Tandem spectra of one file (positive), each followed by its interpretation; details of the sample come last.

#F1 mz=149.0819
66.034 (5) [C4H4N+] 67.029 (100) [C3H3N2+] 105.070 (6) 107.060 (18) [C6H7N2+] 108.056 (7) 108.068 (19) [C6H8N2+•] 109.076 (8) [C6H9N2+] 122.071 (17) [C6H8N3+] 140.082 (7) 149.082 (69) [C7H9N4+ precursor]
Which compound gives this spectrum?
Ion formula C7H9N4+; adduct and structure open. RT = 718 s

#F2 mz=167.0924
83.060 (6) [C4H7N2+] 85.028 (6) 109.076 (14) [C6H9N2+] 124.087 (36) [C6H10N3+] 125.082 (100) [C5H9N4+] 125.107 (7) 125.972 (7) 126.066 (7) [C5H8N3O+] 150.102 (15) 167.092 (13) [C7H11N4O+ precursor]
Which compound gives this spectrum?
Ion C7H11N4O+, likely [M+H]+ of C7H10N4O; structure open. RT = 720 s

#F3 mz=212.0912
57.070 (100) [C4H9+] 85.065 (15) [C5H9O+] 128.034 (13) [C5H6NO3+] 130.933 (10) 140.034 (11) [C6H6NO3+] 148.943 (21) 156.065 (8) [C7H10NO3+] 170.081 (42) [C8H12NO3+] 171.958 (10) 212.092 (12) [C10H14NO4+ precursor]
Annotation?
Tentative composition C10H14NO4+. RT = 728 s

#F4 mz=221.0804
69.033 (37) [C4H5O+] 83.049 (5) [C5H7O+] 111.044 (61) [C6H7O2+] 137.023 (4) [C7H5O3+] 165.054 (4) [C9H9O3+] 175.075 (3) [C11H11O2+] 177.054 (5) [C10H9O3+] 191.070 (6) [C11H11O3+] 193.085 (10) [C11H13O3+] 221.080 (100) [C12H13O4+ precursor]
What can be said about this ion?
Ion formula C12H13O4+; adduct and structure open. RT = 717 s

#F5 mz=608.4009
58.065 (19) [C3H8N+] 100.112 (17) [C6H14N+] 114.055 (46) [C5H8NO2+] 157.097 (41) [C7H13N2O2+] 194.117 (100) [C11H16NO2+] 271.165 (15) [C13H23N2O4+] 453.306 (80) [C23H41N4O5+] 481.301 (63) [C24H41N4O6+] 495.264 (19) 608.401 (32) [C31H54N5O7+ precursor]
What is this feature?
Ion C31H54N5O7+, likely [M+H]+ of C31H53N5O7; structure open. Likely class: Peptidomimetics. RT = 726 s.
Chance of each structure for C31H53N5O7 [M+H]+: 0.07 CCC(C)C1NC(=O)C2CCCN2C(=O)C(C(C)CC)OC(=O)CCNC(=O)C(C)N(C)C(=O)C(C(C)CC)N(C)C1=O | 0.06 CCC(C)C1N=C(O)C2CCCN2C(=O)C(CC(C)C)OC(=O)CCN=C(O)C(C)N(C)C(=O)C(C(C)CC)N(C)C1=O | 0.87 something else

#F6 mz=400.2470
84.044 (17) [C4H6NO+] 105.070 (26) [C8H9+] 107.085 (21) [C8H11+] 145.101 (36) [C11H13+] 159.117 (17) [C12H15+] 178.086 (19) [C10H12NO2+] 196.096 (41) [C10H14NO3+] 201.163 (100) [C15H21+] 382.237 (16) [C24H32NO3+] 400.247 (33) [C24H34NO4+ precursor]
Best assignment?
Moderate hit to Altersetin, CC=CC=CC1C=CC2CC(C)CCC2C1(C)C(O)=C1C(=O)C(C(C)O)N=C1O; C24H33NO4 as [M+H]+. The formula is firmer than the structure. Ambiguous: CC=CC=CC1C=CC2CC(C)CCC2C1(C)C(=O)c1c(O)[nH]c(C(C)O)c1O fits too. (Organoheterocyclic compounds / Pyrrolines). RT = 722 s

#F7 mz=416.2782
58.065 (100) [C3H8N+] 134.096 (58) [C9H12N+] 143.081 (38) 156.102 (20) [C8H14NO2+] 168.102 (20) [C9H14NO2+] 171.149 (26) 200.091 (70) [C9H14NO4+] 238.154 (21) 312.170 (48) 398.269 (71) [C25H36NO3+]
Identity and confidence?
Ion C25H38NO4+, likely [M+H]+ of C25H37NO4; structure open. RT = 721 s.
Chance of each structure for C25H37NO4 [M+H]+: 0.27 CC1CC(C)C2C(C=CC(C3(C)OC3C)C2C(=O)C2=C(O)C(C(C)C)N(C)C2=O)C1 | 0.73 something else

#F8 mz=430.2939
161.132 (10) [C12H17+] 170.117 (28) [C9H16NO2+ from *c1c(O)c(C(C)CC)n(C)c1O] 182.117 (26) [C10H16NO2+] 196.096 (8) [C10H14NO3+ from *C(=O)c1c(O)c(C(C)CC)n(C)c1O] 214.107 (100) [C10H16NO4+] 340.226 (10) [C22H30NO2+] 358.237 (9) [C22H32NO3+ from *C1C=CC2CC(C)CC(C)C2C1C(=O)c1c(O)c(C(C)CC)n(C)c1O] 394.273 (12) [C26H36NO2+] 412.283 (62) [C26H38NO3+] 413.287 (10)
Which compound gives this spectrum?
Level 2: C26H39NO4 | [M+H]+ | CCC(C)c1c(O)c(C(=O)C2C3C(C)CC(C)CC3C=CC2C2(C)OC2C)c(O)n1C. RT = 721 s

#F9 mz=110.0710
68.049 (8) [C4H6N+] 69.045 (18) [C3H5N2+] 70.065 (12) [C4H8N+] 81.045 (1) [C4H5N2+] 82.065 (1) 83.060 (5) [C4H7N2+] 87.004 (2) 93.045 (3) [C5H5N2+] 94.065 (3) 110.071 (100) [C5H8N3+ precursor]
What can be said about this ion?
Ion formula C5H8N3+; adduct and structure open. RT = 718 s

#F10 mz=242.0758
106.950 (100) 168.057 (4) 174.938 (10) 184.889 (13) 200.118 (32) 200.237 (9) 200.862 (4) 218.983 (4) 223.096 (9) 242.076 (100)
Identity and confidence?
No confident match or formula. RT = 724 s

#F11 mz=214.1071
57.070 (13) [C4H9+] 85.065 (5) [C5H9O+] 86.096 (6) [C5H12N+] 88.076 (8) [C4H10NO+] 140.034 (9) [C6H6NO3+] 172.096 (100) [C8H14NO3+] 173.083 (5) 173.098 (5) 196.096 (12) [C10H14NO3+] 214.107 (54) [C10H16NO4+ precursor]
What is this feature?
Ion formula C10H16NO4+; adduct and structure open. RT = 717 s

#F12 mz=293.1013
59.049 (4) 201.091 (6) [C13H13O2+] 211.075 (5) [C14H11O2+] 213.091 (6) [C14H13O2+] 229.085 (26) [C14H13O3+] 231.101 (4) [C14H15O3+] 239.070 (6) [C15H11O3+] 257.080 (100) [C15H13O4+] 258.084 (8) 275.091 (31) [C15H15O5+]
Which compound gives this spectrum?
Level 2: Altenuene | C15H16O6 | [M+H]+ | COc1cc(O)c2c(c1)C1=CC(O)C(O)CC1(C)OC2=O. RT = 719 s

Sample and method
Organism or sample type: Alternaria
Mass spectrometer: Q Exactive
Method: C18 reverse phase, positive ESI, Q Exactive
Material: fungal culture extract
Extract: ethyl acetate
Time: 3 weeks
Study: Chemical and Genetic Fungal Diversity
